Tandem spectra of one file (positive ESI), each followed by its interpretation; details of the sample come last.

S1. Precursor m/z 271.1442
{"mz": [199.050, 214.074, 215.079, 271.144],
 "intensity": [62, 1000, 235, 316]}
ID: Putatively Quinolactacin A (C16H18N2O2, [M+H]+): CCC(C)C1NC(=O)c2c1n(C)c1ccccc1c2=O. Compound class: Quinolines and derivatives. Elutes at 3.4 min.

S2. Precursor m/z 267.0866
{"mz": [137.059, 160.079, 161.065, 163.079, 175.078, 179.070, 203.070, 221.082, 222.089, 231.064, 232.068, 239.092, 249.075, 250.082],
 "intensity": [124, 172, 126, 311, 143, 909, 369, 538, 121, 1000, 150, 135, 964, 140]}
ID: C13H15O6+; most likely C13H14O6 as [M+H]+. No structure assigned. (p = 0.93). Elutes at 3.5 min.

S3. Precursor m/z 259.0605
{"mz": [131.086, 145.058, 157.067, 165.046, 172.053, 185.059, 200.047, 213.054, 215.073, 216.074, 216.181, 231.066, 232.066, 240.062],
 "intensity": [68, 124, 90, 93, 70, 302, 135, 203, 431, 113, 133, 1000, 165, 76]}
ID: The ion is C14H11O5+. (p = 0.98). Elutes at 3.7 min.

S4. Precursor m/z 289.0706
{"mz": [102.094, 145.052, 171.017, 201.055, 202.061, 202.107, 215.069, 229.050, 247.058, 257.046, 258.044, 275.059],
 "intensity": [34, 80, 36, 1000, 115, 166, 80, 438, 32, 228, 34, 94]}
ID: C15H13O6+; most likely C15H12O6 as [M+H]+. No structure assigned. (p = 0.93). Elutes at 4.2 min.

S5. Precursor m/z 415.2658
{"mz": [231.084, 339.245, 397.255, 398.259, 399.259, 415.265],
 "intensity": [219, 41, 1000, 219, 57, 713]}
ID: C20H40NaO7+; most likely C20H40O7 as [M+Na]+. No structure assigned. (p = 0.99). Elutes at 4.9 min.

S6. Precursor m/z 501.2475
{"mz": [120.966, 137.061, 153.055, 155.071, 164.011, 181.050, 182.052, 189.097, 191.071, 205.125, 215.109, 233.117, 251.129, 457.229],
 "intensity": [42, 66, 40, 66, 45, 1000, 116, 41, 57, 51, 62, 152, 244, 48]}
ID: The ion is C28H37O8+. (p = 0.96). Elutes at 5.7 min.
Candidates, with the chance of each: Sohirnone C, CC=CCCC(=O)c1c(C)c(O)c(O)c(C)c1O as [2M+H]+: 0.08; 10,11,16,17-tetrahydrobislongiquinolide, CC=CCCC(=O)C1=C(O)C2(C)C(=O)C(C)(O)C1C(C1(C)OC(=O)C(C)=C1O)C2C(=O)CCC=CC as [M+H]+: 0.04; other: 0.88

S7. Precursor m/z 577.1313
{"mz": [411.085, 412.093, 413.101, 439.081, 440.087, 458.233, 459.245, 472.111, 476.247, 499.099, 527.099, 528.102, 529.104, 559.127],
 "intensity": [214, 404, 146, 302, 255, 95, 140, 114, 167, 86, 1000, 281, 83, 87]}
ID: C30H25O12+; most likely C30H24O12 as [M+H]+. No structure assigned. (p = 0.91). Elutes at 6.0 min.
Candidates for C30H24O12 [M+H]+, with the chance of each: Remisporine B, COC(=O)C1(O)OC2(C(=O)OC)c3c(oc4cc(C)cc(O)c4c3=O)C3c4c(oc5cc(C)cc(O)c5c4=O)CC1C32: 0.47; COC1=C(C2C(=O)c3c(O)cc4c(c3C(=O)C2OC)C(=O)OC(C)C4)C(=O)c2c(O)cc3c(c2C1=O)C(=O)OC(C)C3: 0.03; other: 0.50

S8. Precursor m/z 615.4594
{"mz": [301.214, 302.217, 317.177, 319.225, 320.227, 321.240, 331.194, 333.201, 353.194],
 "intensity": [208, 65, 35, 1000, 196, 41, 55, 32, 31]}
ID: The ion is C36H64NaO6+. Class: Fatty Acyls. (p = 0.96). Elutes at 6.1 min.

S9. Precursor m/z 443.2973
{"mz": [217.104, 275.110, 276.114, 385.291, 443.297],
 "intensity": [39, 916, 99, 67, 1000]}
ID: C22H44NaO7+; most likely C22H44O7 as [M+Na]+. No structure assigned. (p = 0.99). Elutes at 6.4 min.
Candidates for C22H44O7 [M+Na]+, with the chance of each: 3,6,9,12,15-Pentaoxaheptacosanoicacid, CCCCCCCCCCCCOCCOCCOCCOCCOCC(=O)O: 0.30; CCCCCCCCCCCCOC(=O)COCCOCCOCCOCCO (in silico): 0.06; other: 0.64

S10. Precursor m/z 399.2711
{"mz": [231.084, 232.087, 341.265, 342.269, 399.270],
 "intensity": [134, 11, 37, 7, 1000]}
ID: C20H40NaO6+; most likely C20H40O6 as [M+Na]+. No structure assigned. Class: Carboxylic acids and derivatives. (p = 0.92). Elutes at 6.4 min.
Candidates for C20H40O6 [M+Na]+, with the chance of each: 2-[2-[2-(2-dodecoxyethoxy)ethoxy]ethoxy]acetic acid, CCCCCCCCCCCCOCCOCCOCCOCC(=O)O: 0.12; other: 0.88

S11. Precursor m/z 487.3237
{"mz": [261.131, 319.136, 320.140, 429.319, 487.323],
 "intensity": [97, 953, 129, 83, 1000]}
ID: C24H48NaO8+; most likely C24H48O8 as [M+Na]+. No structure assigned. (p = 0.99). Elutes at 6.5 min.
Candidates for C24H48O8 [M+Na]+, with the chance of each: 3,6,9,12,15,18-Hexaoxatriacontanoic acid, CCCCCCCCCCCCOCCOCCOCCOCCOCCOCC(=O)O: 0.12; CCCCCCCCCCCCOC(=O)COCCOCCOCCOCCOCCO (in silico): 0.05; other: 0.83

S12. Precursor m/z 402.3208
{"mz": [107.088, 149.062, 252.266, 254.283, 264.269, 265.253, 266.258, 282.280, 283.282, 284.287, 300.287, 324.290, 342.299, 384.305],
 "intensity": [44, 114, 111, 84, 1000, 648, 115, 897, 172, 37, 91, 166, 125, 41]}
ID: C22H44NO5+; most likely C22H43NO5 as [M+H]+. No structure assigned. Class: Carboxylic acids and derivatives. (p = 0.98). Elutes at 6.6 min.
Candidates for C22H43NO5 [M+H]+, with the chance of each: CCCCCCCCCCCCCCC(OC(C)=O)C(O)C(CO)NC(C)=O: 0.17; CCCCCCCCCCCCCCC(O)C(OC(C)=O)C(CO)NC(C)=O: 0.08; CCCCCCCCCCCCCCC(OC(C)=O)C(OC(C)=O)C(N)CO: 0.04; CCCCCCCCCCCCCCC(O)C(O)C(CO)N(C(C)=O)C(C)=O: 0.04; other: 0.67

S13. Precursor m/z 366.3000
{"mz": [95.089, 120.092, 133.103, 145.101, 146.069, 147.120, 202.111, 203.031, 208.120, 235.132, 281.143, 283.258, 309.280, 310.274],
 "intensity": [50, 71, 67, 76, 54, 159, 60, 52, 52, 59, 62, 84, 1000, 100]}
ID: The ion is C22H40NO3+. (p = 0.98). Elutes at 6.7 min.

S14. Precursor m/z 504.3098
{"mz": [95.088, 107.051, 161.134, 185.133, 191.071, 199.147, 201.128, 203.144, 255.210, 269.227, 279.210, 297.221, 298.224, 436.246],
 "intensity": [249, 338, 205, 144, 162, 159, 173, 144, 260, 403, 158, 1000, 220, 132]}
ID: C32H42NO4+; most likely C32H41NO4 as [M+H]+. No structure assigned. (p = 0.95). Elutes at 6.9 min.
Candidates for C32H41NO4 [M+H]+, with the chance of each: C=CC1(C)C=C(C)C2C3C(Oc4ccc(cc4)CC4(O)CC(C(=O)N4)C(=O)C31)C1C(C)CC(C)CC21C: 0.25; Phomopsichalasin, CC1=CC2(C)C3C(C)=CC4(C)CC(C)CCC4C3C(=O)C23C(O)=NC(O)(Cc2ccc(O)cc2)C3C1C: 0.04; other: 0.71

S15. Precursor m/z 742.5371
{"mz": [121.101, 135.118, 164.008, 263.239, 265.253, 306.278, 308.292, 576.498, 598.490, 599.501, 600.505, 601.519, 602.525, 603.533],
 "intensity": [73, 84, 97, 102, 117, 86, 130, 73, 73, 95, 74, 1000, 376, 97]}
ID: The ion is C41H77NO8P+. Class: Glycerophospholipids. (p = 0.99). Elutes at 8.0 min.

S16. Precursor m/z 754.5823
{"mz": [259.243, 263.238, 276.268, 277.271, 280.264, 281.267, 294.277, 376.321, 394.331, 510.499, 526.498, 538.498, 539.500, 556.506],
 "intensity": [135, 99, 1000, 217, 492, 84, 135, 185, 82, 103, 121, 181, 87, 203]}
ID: C43H80NO9+; most likely C43H79NO9 as [M+H]+. No structure assigned. (p = 0.98). Elutes at 9.1 min.

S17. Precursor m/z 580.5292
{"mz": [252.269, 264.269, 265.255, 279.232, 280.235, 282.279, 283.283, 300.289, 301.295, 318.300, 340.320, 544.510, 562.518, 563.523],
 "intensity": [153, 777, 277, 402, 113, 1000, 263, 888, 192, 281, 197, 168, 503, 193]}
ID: C36H70NO4+; most likely C36H69NO4 as [M+H]+. No structure assigned. (p = 0.97). Elutes at 9.2 min.

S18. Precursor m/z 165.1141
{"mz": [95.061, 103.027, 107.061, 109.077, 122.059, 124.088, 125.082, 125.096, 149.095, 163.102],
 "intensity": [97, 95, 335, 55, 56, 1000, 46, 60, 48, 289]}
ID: The ion is C8H13N4+. (p = 1.00). Elutes at 12.3 min.

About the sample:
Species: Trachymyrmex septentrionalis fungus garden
Instrument: maXis
Study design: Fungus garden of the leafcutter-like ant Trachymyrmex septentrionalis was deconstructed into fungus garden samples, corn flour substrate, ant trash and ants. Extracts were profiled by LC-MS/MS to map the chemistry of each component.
Sample metadata: extract: dichloromethane:methanol 2:1; material: ant trash material; method: C18 reversed phase, ESI positive, maXis Q-TOF
Dataset: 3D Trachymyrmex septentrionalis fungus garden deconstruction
